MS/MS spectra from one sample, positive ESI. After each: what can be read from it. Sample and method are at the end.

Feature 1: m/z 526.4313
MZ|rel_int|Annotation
85.1018|144|C6H13+
87.0447|39|
89.0603|999|
97.1017|47|C7H13+
111.1173|32|
117.0913|51|C6H13O2+
133.0861|628|
177.1123|176|
221.1383|30|
271.2632|69|C17H35O2+
315.2897|46|
327.2014|120|C14H31O8+
509.4053|141|C27H57O8+ loss of NH3
Likely formula C27H56O8 ([M+NH4]+, ion C27H60NO8+). Likely class: Organooxygen compounds. Estimated probability 0.96. Retention time: 11.1 min.
Ranked candidates for C27H56O8 [M+NH4]+: CCCCCCCCCCCCCOCCOCCOCCOCCOCCOCCOCCO: 0.19; CCCCCCCCCCCC(C)OCCOCCOCCOCCOCCOCCOCCO (in silico): 0.10; not listed: 0.71

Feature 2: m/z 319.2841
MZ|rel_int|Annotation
85.1019|61|C6H13+
89.0603|999|
107.0708|52|C4H11O3+
133.0862|144|
151.0966|565|C6H15O4+
Neutral formula C18H38O4 ([M+H]+); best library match Triethylene Glycol Monododecyl Ether, SMILES C(COCCOCCCCCCCCCCCC)OCCO. Chain isomers are possible. Retention time: 10.8 min.

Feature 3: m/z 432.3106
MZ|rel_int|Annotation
93.0704|110|C7H9+
95.0496|199|C6H7O+
95.0861|119|C7H11+
98.0969|208|C6H12N+
99.0810|139|C6H11O+
107.0860|121|C8H11+
109.1016|270|C8H13+
119.0858|145|C9H11+
121.1014|185|C9H13+
133.1013|148|
135.1169|123|C10H15+
147.0807|111|C10H11O+
149.0962|106|C10H13O+
149.1326|221|C11H17+
151.1117|140|C10H15O+
179.1431|156|C12H19O+
189.1639|102|C14H21+
192.1383|195|C12H18NO+
320.2590|149|C20H34NO2+
396.2903|271|C26H38NO2+ loss of 2 H2O
414.3004|999|C26H40NO3+ loss of H2O
432.3109|515|C26H42NO4+ precursor
The ion is C26H42NO4+. Estimated probability 1.00. Retention time: 11.2 min.

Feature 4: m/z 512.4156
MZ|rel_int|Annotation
85.1018|160|C6H13+
87.0447|40|C4H7O2+
89.0603|999|C4H9O2+
97.1017|40|C7H13+
117.0913|52|C6H13O2+
133.0861|533|
177.1122|146|C8H17O4+
257.2475|66|C16H33O2+
301.2738|41|
327.2013|75|C14H31O8+
495.3893|117|C26H55O8+ loss of NH3
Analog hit: Polidocanol | CCCCCCCCCCCCOCCOCCOCCOCCOCCOCCOCCOCCOCCO | [M+NH4]+ | delta -88.0524 | -C4H8O2. Likely C26H54O8, observed as [M+NH4]+. The scaffold is a hypothesis. Retention time: 10.8 min.

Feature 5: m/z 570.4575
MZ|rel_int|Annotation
85.1017|64|C6H13+
87.0448|34|
89.0604|999|C4H9O2+
93.0706|37|
109.1017|31|
133.0862|696|
177.1126|201|C8H17O4+
221.1382|31|
283.1745|31|
371.2278|329|C16H35O9+
553.4279|36|
Likely formula C29H60O9 ([M+NH4]+, ion C29H64NO9+). Likely class: Organooxygen compounds. Estimated probability 0.94. Retention time: 11.0 min.
Ranked candidates for C29H60O9 [M+NH4]+: CCCCCCCCCCCC(C)OCCOCCOCCOCCOCCOCCOCCOCCO: 0.26; CCCCCCCCCCCCCOCCOCCOCCOCCOCCOCCOCCOCCO: 0.14; CCCCCCCCCCC(CC)OCCOCCOCCOCCOCCOCCOCCOCCO (in silico): 0.04; CCCCCCC(CCCCCC)OCCOCCOCCOCCOCCOCCOCCOCCO (in silico): 0.03; not listed: 0.53

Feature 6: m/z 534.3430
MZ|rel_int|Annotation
153.0547|65|C8H9O3+
181.0496|74|C9H9O4+
191.1067|55|C12H15O2+
209.1173|872|C12H17O3+
219.1016|39|
237.1122|999|C13H17O4+
293.1747|178|C17H25O4+
461.2535|171|C26H37O7+ loss of C4H11N
517.3162|223|C30H45O7+ loss of NH3
Likely formula C30H44O7 ([M+NH4]+, ion C30H48NO7+). Estimated probability 0.93. Retention time: 11.0 min.

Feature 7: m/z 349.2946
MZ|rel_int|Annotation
85.1018|192|C6H13+
89.0603|999|
97.1017|31|
107.0707|52|C4H11O3+
133.0861|331|
151.0966|51|C6H15O4+
177.1122|50|
195.1228|150|C8H19O5+
349.2942|41|C19H41O5+ precursor
The ion is C19H41O5+. Likely class: Organooxygen compounds. Estimated probability 1.00. Retention time: 10.6 min.

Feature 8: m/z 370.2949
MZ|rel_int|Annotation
85.1018|258|C6H13+
89.0602|331|
91.0547|31|
93.0704|142|C7H9+
95.0496|60|C6H7O+
121.0650|999|C8H9O+
133.0860|222|
139.0753|94|C8H11O2+
147.0805|58|C10H11O+
165.0910|658|C10H13O2+
209.1173|50|
227.1277|951|C12H19O4+
Likely formula C21H36O4 ([M+NH4]+, ion C21H40NO4+). Likely class: Phenol ethers. Estimated probability 0.99. Retention time: 10.7 min.
Ranked candidates for C21H36O4 [M+NH4]+: CCCCCCC(C)(C)c1ccc(OCCOCCOCCO)cc1: 0.29; not listed: 0.71

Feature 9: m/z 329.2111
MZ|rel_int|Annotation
81.0704|60|C6H9+
93.0705|42|C7H9+
95.0861|80|C7H11+
107.0860|59|C8H11+
109.1017|63|C8H13+
119.0860|44|C9H11+
121.1016|41|C9H13+
129.0184|162|
133.1012|62|
139.0027|56|
145.1015|48|
157.0131|50|
159.1170|41|C12H15+
187.1120|183|C13H15O+
213.1278|49|C15H17O+
217.0861|474|C13H13O3+
269.1909|60|C19H25O+ loss of C2H4O2
273.1487|768|C17H21O3+ loss of C4H8
294.2510|52|
297.1844|63|
311.2014|40|C21H27O2+ loss of H2O
329.2117|999|C21H29O3+ precursor
The ion is C21H29O3+. Estimated probability 1.00. Retention time: 10.7 min.

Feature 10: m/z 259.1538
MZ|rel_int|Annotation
101.0601|31|
111.0079|52|C5H3O3+
111.0445|41|C6H7O2+
129.0185|999|C5H5O4+
129.0548|47|C6H9O3+
173.1328|50|
185.0811|82|C9H13O4+ loss of C4H10O
241.1588|47|
Likely formula C13H22O5 ([M+H]+, ion C13H23O5+). Estimated probability 0.93. Retention time: 10.6 min.
Ranked candidates for C13H22O5 [M+H]+: dibutyl 2-acetylpropanedioate, CCCCOC(=O)C(C(C)=O)C(=O)OCCCC: 0.13; dibutyl 3-oxopentanedioate, CCCCOC(=O)CC(=O)CC(=O)OCCCC: 0.04; not listed: 0.83

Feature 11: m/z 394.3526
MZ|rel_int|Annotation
83.0862|41|C6H11+
85.1018|309|C6H13+
89.0603|999|
107.0709|56|C4H11O3+
133.0861|517|
149.0235|67|
151.0968|81|C6H15O4+
177.1123|129|
195.1229|703|C8H19O5+
207.0575|92|
209.1175|69|
210.1211|76|
233.0730|57|
237.1122|88|
238.1156|112|
289.1354|95|
312.1884|33|
377.3266|465|C21H45O5+ loss of NH3
Likely formula C21H44O5 ([M+NH4]+, ion C21H48NO5+). Likely class: Organooxygen compounds. Estimated probability 0.96. Retention time: 10.9 min.
Ranked candidates for C21H44O5 [M+NH4]+: 2-[2-[2-(2-tridecoxyethoxy)ethoxy]ethoxy]ethanol, CCCCCCCCCCCCCOCCOCCOCCOCCO: 0.39; 2-[2-[2-[2-(11-methyldodecoxy)ethoxy]ethoxy]ethoxy]ethanol, CC(C)CCCCCCCCCCOCCOCCOCCOCCO: 0.11; CCCCCCCCCC(C)CCOCCOCCOCCOCCO (in silico): 0.03; not listed: 0.47

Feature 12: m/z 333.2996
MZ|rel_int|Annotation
81.0706|65|C6H9+
83.0862|39|
85.1018|553|C6H13+
89.0603|999|
93.0705|40|C7H9+
95.0860|81|C7H11+
107.0707|49|C4H11O3+
107.0862|44|C8H11+
109.1018|79|C8H13+
119.0861|55|C9H11+
121.1017|43|C9H13+
131.0861|37|
133.0861|209|
133.1010|62|
145.1021|41|
147.1173|64|C11H15+
151.0966|615|C6H15O4+
221.1206|69|
255.2115|45|
273.2210|79|
301.2161|55|
315.2327|71|
Likely formula C19H40O4 ([M+H]+, ion C19H41O4+). Likely class: Organooxygen compounds. Estimated probability 0.96. Retention time: 10.9 min.
Ranked candidates for C19H40O4 [M+H]+: 2-[2-(2-tridecoxyethoxy)ethoxy]ethanol, CCCCCCCCCCCCCOCCOCCOCCO: 0.51; not listed: 0.49

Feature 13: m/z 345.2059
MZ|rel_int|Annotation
81.0706|139|C6H9+
93.0704|150|C7H9+
95.0860|261|C7H11+
105.0705|167|C8H9+
107.0861|192|C8H11+
109.1015|248|C8H13+
119.0860|181|C9H11+
121.1015|182|C9H13+
123.1171|125|C9H15+
131.0858|126|C10H11+
133.1012|180|
145.1016|271|
159.0807|264|C11H11O+
173.0964|847|C12H13O+
201.0920|197|C13H13O2+
207.1017|236|C12H15O3+
257.1901|929|C18H25O+ loss of C3H4O3
289.1802|130|C18H25O3+ loss of C3H4O
299.2007|537|C20H27O2+ loss of CH2O2
313.2172|160|
327.2327|249|
345.2067|999|C21H29O4+ precursor
The ion is C21H29O4+. Estimated probability 1.00. Retention time: 10.9 min.

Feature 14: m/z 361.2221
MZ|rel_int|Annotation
111.0080|50|C5H3O3+
129.0185|999|C5H5O4+
139.0026|50|
157.0134|65|C6H5O5+
185.0810|376|C9H13O4+
343.2634|66|
Tributyl citrate, CCCCOC(=O)CC(O)(CC(=O)OCCCC)C(=O)OCCCC or a close isomer (C18H32O7, [M+H]+). Likely class: Carboxylic acids and derivatives. Estimated probability 0.99. Retention time: 10.9 min.
Ranked candidates for C18H32O7 [M+H]+: Tributyl citrate, CCCCOC(=O)CC(O)(CC(=O)OCCCC)C(=O)OCCCC: 0.29; tris(2-methylpropyl) 2-hydroxypropane-1,2,3-tricarboxylate, CC(C)COC(=O)CC(O)(CC(=O)OCC(C)C)C(=O)OCC(C)C: 0.04; not listed: 0.67

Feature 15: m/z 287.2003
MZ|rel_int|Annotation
93.0705|29|C7H9+
95.0497|41|C6H7O+
95.0860|90|C7H11+
107.0859|53|C8H11+
121.1015|45|C9H13+
123.0807|129|C8H11O+
135.0806|78|C9H11O+
135.1170|71|C10H15+
145.1013|47|
147.1168|25|C11H15+
149.0959|26|C10H13O+
157.1014|39|C12H13+
163.1118|74|C11H15O+
171.1168|29|C13H15+
173.1323|28|C13H17+
181.1223|104|C11H17O2+
191.1431|374|C13H19O+ loss of C6H8O
199.1116|27|C14H15O+ loss of C5H12O
205.1581|31|
217.1222|28|C14H17O2+ loss of C5H10
269.1902|37|C19H25O+ loss of H2O
287.2006|999|C19H27O2+ precursor
The ion is C19H27O2+. Estimated probability 1.00. Retention time: 10.9 min.

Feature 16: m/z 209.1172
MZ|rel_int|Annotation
79.0550|52|C6H7+
81.0706|65|C6H9+
83.0498|88|C5H7O+
83.0863|61|C6H11+
93.0705|186|C7H9+
95.0861|100|C7H11+
97.0653|197|C6H9O+
107.0860|110|C8H11+
109.0288|48|C6H5O2+
109.1017|46|C8H13+
111.0446|132|C6H7O2+ loss of C6H10O
111.0809|999|C7H11O+ loss of C5H6O2
121.0651|80|C8H9O+ loss of C4H8O2
121.1014|61|C9H13+ loss of C3H4O3
125.0600|87|C7H9O2+ loss of C5H8O
135.1169|72|C10H15+ loss of C2H2O3
153.0547|121|C8H9O3+ loss of C4H8
153.1276|71|C10H17O+ loss of C2O2
163.1117|79|C11H15O+ loss of CH2O2
181.1225|110|C11H17O2+ loss of CO
191.1068|124|C12H15O2+ loss of H2O
209.1168|473|C12H17O3+ precursor
The ion is C12H17O3+. Estimated probability 1.00. Retention time: 10.7 min.

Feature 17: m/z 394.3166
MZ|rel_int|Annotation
85.1019|229|C6H13+
89.0603|999|C4H9O2+
107.0708|55|C4H11O3+
117.0553|33|
133.0862|450|
151.0967|77|C6H15O4+
177.1125|91|C8H17O4+
195.1230|620|C8H19O5+
377.3266|284|
Likely formula C20H40O6 ([M+NH4]+, ion C20H44NO6+). Estimated probability 0.95. Retention time: 11.0 min.

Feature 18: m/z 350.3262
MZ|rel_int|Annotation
85.1018|567|C6H13+
87.0447|512|C4H7O2+
89.0603|807|
107.0707|52|C4H11O3+
133.0861|237|
151.0966|999|C6H15O4+
333.3007|206|C19H41O4+ loss of NH3
Likely formula C19H40O4 ([M+NH4]+, ion C19H44NO4+). Likely class: Organooxygen compounds. Estimated probability 0.93. Retention time: 10.8 min.
Ranked candidates for C19H40O4 [M+NH4]+: 2-[2-(2-tridecoxyethoxy)ethoxy]ethanol, CCCCCCCCCCCCCOCCOCCOCCO: 0.46; 2-[2-[2-(11-methyldodecoxy)ethoxy]ethoxy]ethanol, CC(C)CCCCCCCCCCOCCOCCOCCO: 0.05; CCCCCCCCCCCCOCCCOCCOCCO (in silico): 0.03; not listed: 0.46

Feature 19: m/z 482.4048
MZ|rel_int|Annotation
85.1019|243|C6H13+
89.0603|999|
91.0584|74|
109.1016|69|C8H13+
133.0861|612|
167.0555|98|C5H11O6+
177.1124|186|
209.1174|100|C12H17O3+
223.0637|390|
224.0644|140|
225.0428|166|
225.0621|279|
226.0432|82|
227.0404|171|
237.1121|117|
283.0503|82|
283.1752|302|C12H27O7+
299.0590|241|
300.0623|153|
301.0595|564|
357.0683|180|
465.3791|270|C25H53O7+ loss of NH3
Likely formula C25H52O7 ([M+NH4]+, ion C25H56NO7+). Likely class: Organooxygen compounds. Estimated probability 0.98. Retention time: 10.9 min.

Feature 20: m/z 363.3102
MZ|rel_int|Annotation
89.0603|999|
107.0708|73|C4H11O3+
133.0861|496|
151.0966|96|C6H15O4+
177.1124|72|
195.1229|559|C8H19O5+
Likely formula C20H42O5 ([M+H]+, ion C20H43O5+). Likely class: Organooxygen compounds. Estimated probability 0.98. Retention time: 10.8 min.
Ranked candidates for C20H42O5 [M+H]+: 3,6,9,12-Tetraoxatetracosan-1-ol, CCCCCCCCCCCCOCCOCCOCCOCCO: 0.30; 2-[2-[2-(2-dodecan-2-yloxyethoxy)ethoxy]ethoxy]ethanol, CCCCCCCCCCC(C)OCCOCCOCCOCCO: 0.08; not listed: 0.62

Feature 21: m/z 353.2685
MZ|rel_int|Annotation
81.0705|553|C6H9+
83.0862|303|C6H11+
89.0604|307|
93.0704|518|C7H9+
95.0497|301|C6H7O+
95.0861|999|C7H11+
105.0703|335|C8H9+
107.0860|665|C8H11+
109.1017|764|C8H13+
119.0859|581|C9H11+
121.0651|779|C8H9O+
121.1015|599|C9H13+
123.1173|341|C9H15+
133.1015|484|
135.1169|376|C10H15+
145.1011|348|
147.1168|354|C11H15+
159.1168|372|C12H15+
161.1329|411|C12H17+
165.0912|440|C10H13O2+
317.2483|428|C21H33O2+ loss of 2 H2O
335.2635|347|
Likely formula C21H36O4 ([M+H]+, ion C21H37O4+). Estimated probability 0.87. Retention time: 10.7 min.

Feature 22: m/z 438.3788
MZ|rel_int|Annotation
81.0707|46|C6H9+
83.0862|67|C6H11+
85.1018|356|C6H13+
87.0448|36|
89.0603|999|
95.0861|59|C7H11+
97.1017|66|C7H13+
99.1174|35|
103.0394|174|C4H7O3+
105.0705|33|
107.0861|40|C8H11+
109.1015|48|C8H13+
111.1172|32|
119.0861|33|
133.0861|716|
149.0235|489|
151.0969|49|C6H15O4+
167.0345|32|
177.1125|113|
195.1235|49|C8H19O5+
239.1489|365|C10H23O6+
421.3530|305|C23H49O6+ loss of NH3
Likely formula C23H48O6 ([M+NH4]+, ion C23H52NO6+). Likely class: Organooxygen compounds. Estimated probability 0.96. Retention time: 10.9 min.
Ranked candidates for C23H48O6 [M+NH4]+: 2-[2-[2-[2-(2-tridecoxyethoxy)ethoxy]ethoxy]ethoxy]ethanol, CCCCCCCCCCCCCOCCOCCOCCOCCOCCO: 0.27; not listed: 0.73

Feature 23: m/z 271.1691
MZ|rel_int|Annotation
81.0705|58|C6H9+
95.0861|65|C7H11+
109.0651|34|
109.1016|35|
133.1013|999|
151.0755|90|C9H11O2+
173.0964|31|
183.1170|30|
189.0912|33|
211.1482|40|
225.1642|30|
253.1589|56|C18H21O+ loss of H2O
271.1696|424|C18H23O2+ precursor
The ion is C18H23O2+. Estimated probability 1.00. Retention time: 10.6 min.

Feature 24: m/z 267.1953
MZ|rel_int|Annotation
95.0860|41|C7H11+
109.0651|30|
119.0858|38|
123.0807|85|C8H11O+
189.1638|32|
207.1744|999|C14H23O+ loss of C2H4O2
221.1900|152|C15H25O+ loss of CH2O2
249.1850|43|C16H25O2+ loss of H2O
267.1960|401|C16H27O3+ precursor
The ion is C16H27O3+. Estimated probability 1.00. Retention time: 10.6 min.

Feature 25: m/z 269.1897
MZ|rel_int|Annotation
81.0705|20|C6H9+
93.0704|17|C7H9+
95.0861|153|C7H11+
107.0859|21|C8H11+
119.0857|19|C9H11+
121.0649|24|C8H9O+
121.1014|21|C9H13+
133.1014|31|
139.0028|27|
145.1013|17|
147.0807|34|C10H11O+
157.0133|24|
171.0808|23|C12H11O+ loss of C7H14
171.1168|15|C13H15+ loss of C6H10O
175.1119|70|C12H15O+ loss of C7H10
187.1119|20|C13H15O+ loss of C6H10
199.1119|18|C14H15O+ loss of C5H10
209.1327|20|C16H17+ loss of C3H8O
213.1276|104|C15H17O+ loss of C4H8
227.1431|41|C16H19O+ loss of C3H6
251.1792|21|
269.1899|999|C19H25O+ precursor
The ion is C19H25O+. Estimated probability 1.00. Retention time: 10.8 min.

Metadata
Source given for the study: environmental samples
MS platform: Q Exactive
Preparation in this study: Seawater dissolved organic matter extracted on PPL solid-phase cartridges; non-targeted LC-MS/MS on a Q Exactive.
Extract: PPL solid-phase extraction
Material: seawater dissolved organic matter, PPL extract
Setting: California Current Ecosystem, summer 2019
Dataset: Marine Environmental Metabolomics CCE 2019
